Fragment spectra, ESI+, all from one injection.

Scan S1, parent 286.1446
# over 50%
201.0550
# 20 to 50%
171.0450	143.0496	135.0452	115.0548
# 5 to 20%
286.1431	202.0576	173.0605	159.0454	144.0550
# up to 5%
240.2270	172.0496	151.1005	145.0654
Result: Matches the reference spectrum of Piperine. Formula C17H19NO3, ion [M+H]+, structure O=C(C=CC=Cc1ccc2c(c1)OCO2)N1CCCCC1. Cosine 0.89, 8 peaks. Retention 380 s.

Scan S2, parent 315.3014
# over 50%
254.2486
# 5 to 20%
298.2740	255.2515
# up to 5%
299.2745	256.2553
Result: Likely formula C18H38N2O2 ([M+H]+, ion C18H39N2O2+). Estimated probability 0.99. Retention 389 s.
Possible structures for C18H38N2O2 [M+H]+ (probability): N-[2-(2-hydroxyethylamino)ethyl]tetradecanamide, CCCCCCCCCCCCCC(=O)NCCNCCO: 0.30; N-(2-aminoethyl)-N-(2-hydroxyethyl)tetradecanamide, CCCCCCCCCCCCCC(=O)N(CCN)CCO: 0.07; other: 0.63

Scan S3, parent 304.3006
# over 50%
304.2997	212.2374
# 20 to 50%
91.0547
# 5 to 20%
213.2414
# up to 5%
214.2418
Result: [M]+ of C21H38N: Benzododecinium, CCCCCCCCCCCC[N+](C)(C)Cc1ccccc1, or an isomer much like it. Estimated probability 0.97. Retention 435 s.
Possible structures for C21H38N [M]+ (probability): Benzododecinium, CCCCCCCCCCCC[N+](C)(C)Cc1ccccc1: 0.97; other: 0.03

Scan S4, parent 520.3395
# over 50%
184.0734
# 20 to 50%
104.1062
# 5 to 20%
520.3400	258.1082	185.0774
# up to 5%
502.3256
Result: LPC 18:2, C26H50NO7P, [M+H]+; lysophosphatidylcholine by its class-specific fragments. Retention 437 s.

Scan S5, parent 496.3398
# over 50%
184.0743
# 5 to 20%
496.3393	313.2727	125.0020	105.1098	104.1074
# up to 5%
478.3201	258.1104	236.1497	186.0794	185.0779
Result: Lipid: LPC 16:0 (C24H50NO7P, [M+H]+). The spectrum gives chain length, not branching or attachment site. Retention 454 s.

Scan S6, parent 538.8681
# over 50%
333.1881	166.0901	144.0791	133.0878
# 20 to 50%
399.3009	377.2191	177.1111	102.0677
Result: Unassigned. Retention 517 s.

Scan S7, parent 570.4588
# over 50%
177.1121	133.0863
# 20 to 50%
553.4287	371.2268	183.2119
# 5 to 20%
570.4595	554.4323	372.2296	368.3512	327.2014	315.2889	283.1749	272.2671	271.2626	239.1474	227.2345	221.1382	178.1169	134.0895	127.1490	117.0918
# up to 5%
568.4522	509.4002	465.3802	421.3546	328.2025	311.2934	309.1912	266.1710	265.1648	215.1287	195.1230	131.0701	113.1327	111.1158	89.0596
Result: Likely formula C29H60O9 ([M+NH4]+, ion C29H64NO9+). Estimated probability 0.99. Retention 536 s.
Possible structures for C29H60O9 [M+NH4]+ (probability): CCCCCCCCCCCCCOCCOCCOCCOCCOCCOCCOCCOCCO: 0.28; CC(C)CCCCCCCCCCOCCOCCOCCOCCOCCOCCOCCOCCO: 0.10; other: 0.62

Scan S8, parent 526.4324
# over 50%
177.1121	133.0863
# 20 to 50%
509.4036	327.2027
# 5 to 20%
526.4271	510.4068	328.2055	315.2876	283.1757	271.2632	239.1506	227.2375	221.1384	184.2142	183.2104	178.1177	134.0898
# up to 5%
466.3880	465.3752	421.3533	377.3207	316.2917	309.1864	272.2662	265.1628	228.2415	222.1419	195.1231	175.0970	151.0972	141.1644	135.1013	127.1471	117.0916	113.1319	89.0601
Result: Likely formula C27H56O8 ([M+NH4]+, ion C27H60NO8+). Likely class: Organooxygen compounds. Estimated probability 1.00. Retention 538 s.
Possible structures for C27H56O8 [M+NH4]+ (probability): CCCCCCCCCCCCCOCCOCCOCCOCCOCCOCCOCCO: 0.23; CC(C)CCCCCCCCCCOCCOCCOCCOCCOCCOCCOCCO: 0.15; other: 0.62

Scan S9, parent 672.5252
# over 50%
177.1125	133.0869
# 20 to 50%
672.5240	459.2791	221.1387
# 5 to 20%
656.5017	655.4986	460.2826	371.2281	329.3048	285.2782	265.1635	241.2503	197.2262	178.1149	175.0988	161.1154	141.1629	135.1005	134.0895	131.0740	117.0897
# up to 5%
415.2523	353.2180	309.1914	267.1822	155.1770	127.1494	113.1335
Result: Likely formula C34H70O11 ([M+NH4]+, ion C34H74NO11+). Estimated probability 0.99. Retention 559 s.
Possible structures for C34H70O11 [M+NH4]+ (probability): CCCCCCCCCCCCCCOCCOCCOCCOCCOCCOCCOCCOCCOCCOCCO: 0.44; other: 0.56

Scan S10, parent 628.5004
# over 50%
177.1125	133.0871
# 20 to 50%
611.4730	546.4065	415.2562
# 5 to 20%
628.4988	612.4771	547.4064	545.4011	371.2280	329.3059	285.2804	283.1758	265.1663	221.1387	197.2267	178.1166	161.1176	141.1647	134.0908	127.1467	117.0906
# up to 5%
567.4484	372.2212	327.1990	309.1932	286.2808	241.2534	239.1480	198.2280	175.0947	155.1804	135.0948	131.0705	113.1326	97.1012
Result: Likely formula C32H66O10 ([M+NH4]+, ion C32H70NO10+). Likely class: Organooxygen compounds. Estimated probability 0.99. Retention 561 s.
Possible structures for C32H66O10 [M+NH4]+ (probability): CCCCCCCCCCCCCCOCCOCCOCCOCCOCCOCCOCCOCCOCCO: 0.49; other: 0.51

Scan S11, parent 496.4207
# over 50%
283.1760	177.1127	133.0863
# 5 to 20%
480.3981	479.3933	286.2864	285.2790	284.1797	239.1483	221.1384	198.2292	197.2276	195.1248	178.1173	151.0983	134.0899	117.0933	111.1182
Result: Likely formula C26H54O7 ([M+NH4]+, ion C26H58NO7+). Likely class: Organooxygen compounds. Estimated probability 0.92. Retention 568 s.
Possible structures for C26H54O7 [M+NH4]+ (probability): 3,6,9,12,15,18-Hexaoxadotriacontan-1-ol, CCCCCCCCCCCCCCOCCOCCOCCOCCOCCOCCO: 0.43; CCCCCCCCCCCCC(C)OCCOCCOCCOCCOCCOCCO (in silico): 0.07; other: 0.50

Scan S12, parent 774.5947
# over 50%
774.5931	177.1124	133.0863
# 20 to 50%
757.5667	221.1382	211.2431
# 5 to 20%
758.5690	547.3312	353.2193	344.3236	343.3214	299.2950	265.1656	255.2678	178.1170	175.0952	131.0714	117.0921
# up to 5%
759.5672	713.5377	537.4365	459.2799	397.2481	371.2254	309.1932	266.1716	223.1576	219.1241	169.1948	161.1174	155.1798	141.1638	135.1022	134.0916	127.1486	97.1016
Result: Likely formula C39H80O13 ([M+NH4]+, ion C39H84NO13+). Estimated probability 0.97. Retention 583 s.
Possible structures for C39H80O13 [M+NH4]+ (probability): CCCCCCCCCCCCCCCOCCOCCOCCOCCOCCOCCOCCOCCOCCOCCOCCOCCO: 0.43; other: 0.57

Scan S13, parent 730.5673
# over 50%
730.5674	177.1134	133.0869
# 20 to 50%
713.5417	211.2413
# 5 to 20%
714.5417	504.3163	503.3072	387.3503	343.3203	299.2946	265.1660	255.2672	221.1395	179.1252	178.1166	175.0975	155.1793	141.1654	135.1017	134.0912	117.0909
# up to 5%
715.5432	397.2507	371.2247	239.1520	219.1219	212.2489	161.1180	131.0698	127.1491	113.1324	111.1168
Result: Likely formula C37H76O12 ([M+NH4]+, ion C37H80NO12+). Estimated probability 0.98. Retention 585 s.
Possible structures for C37H76O12 [M+NH4]+ (probability): CCCCCCCCCCCCCCCOCCOCCOCCOCCOCCOCCOCCOCCOCCOCCOCCO: 0.44; other: 0.56

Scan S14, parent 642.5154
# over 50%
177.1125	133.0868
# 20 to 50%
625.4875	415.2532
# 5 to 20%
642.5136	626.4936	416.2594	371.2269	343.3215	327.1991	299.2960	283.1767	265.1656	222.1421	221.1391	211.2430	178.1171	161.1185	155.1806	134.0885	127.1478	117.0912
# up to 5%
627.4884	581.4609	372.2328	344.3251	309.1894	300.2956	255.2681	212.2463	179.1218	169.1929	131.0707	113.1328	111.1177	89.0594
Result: Likely formula C33H68O10 ([M+NH4]+, ion C33H72NO10+). Likely class: Organooxygen compounds. Estimated probability 0.99. Retention 589 s.
Possible structures for C33H68O10 [M+NH4]+ (probability): CCCCCCCCCCCCCCCOCCOCCOCCOCCOCCOCCOCCOCCOCCO: 0.45; other: 0.55

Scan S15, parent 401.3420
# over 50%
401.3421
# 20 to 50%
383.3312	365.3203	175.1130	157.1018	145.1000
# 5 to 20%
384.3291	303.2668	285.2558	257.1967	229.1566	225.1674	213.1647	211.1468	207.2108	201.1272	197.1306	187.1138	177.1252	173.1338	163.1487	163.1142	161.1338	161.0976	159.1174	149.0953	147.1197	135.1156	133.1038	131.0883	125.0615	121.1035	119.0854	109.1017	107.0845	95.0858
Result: Level 3: C27H44O2 | [M+H]+ | 7-Oxocholesterol or isomer | CC(C)CCCC(C)C1CCC2C3C(=O)C=C4CC(O)CCC4(C)C3CCC12C. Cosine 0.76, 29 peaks. Retention 641 s.

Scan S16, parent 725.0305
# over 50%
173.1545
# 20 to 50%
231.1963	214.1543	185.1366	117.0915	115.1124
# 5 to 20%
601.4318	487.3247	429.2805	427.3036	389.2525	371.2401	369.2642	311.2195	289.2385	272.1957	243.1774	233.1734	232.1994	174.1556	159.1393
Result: Not annotated. Retention 736 s.

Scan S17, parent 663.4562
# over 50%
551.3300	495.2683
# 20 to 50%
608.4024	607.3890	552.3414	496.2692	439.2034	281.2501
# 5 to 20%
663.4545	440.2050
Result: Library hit: Tris(2,4-di-tert-butylphenyl)phosphate; C42H63O4P; [M+H]+; CC(C)(C)c1ccc(OP(=O)(Oc2ccc(C(C)(C)C)cc2C(C)(C)C)Oc2ccc(C(C)(C)C)cc2C(C)(C)C)c(C(C)(C)C)c1. No standard was run, so an isomer is possible. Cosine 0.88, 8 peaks. Retention 802 s.

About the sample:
Source given for the study: Homo sapiens
Instrument: maXis
Run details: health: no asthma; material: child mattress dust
Data set: Mattress Dust
Accession: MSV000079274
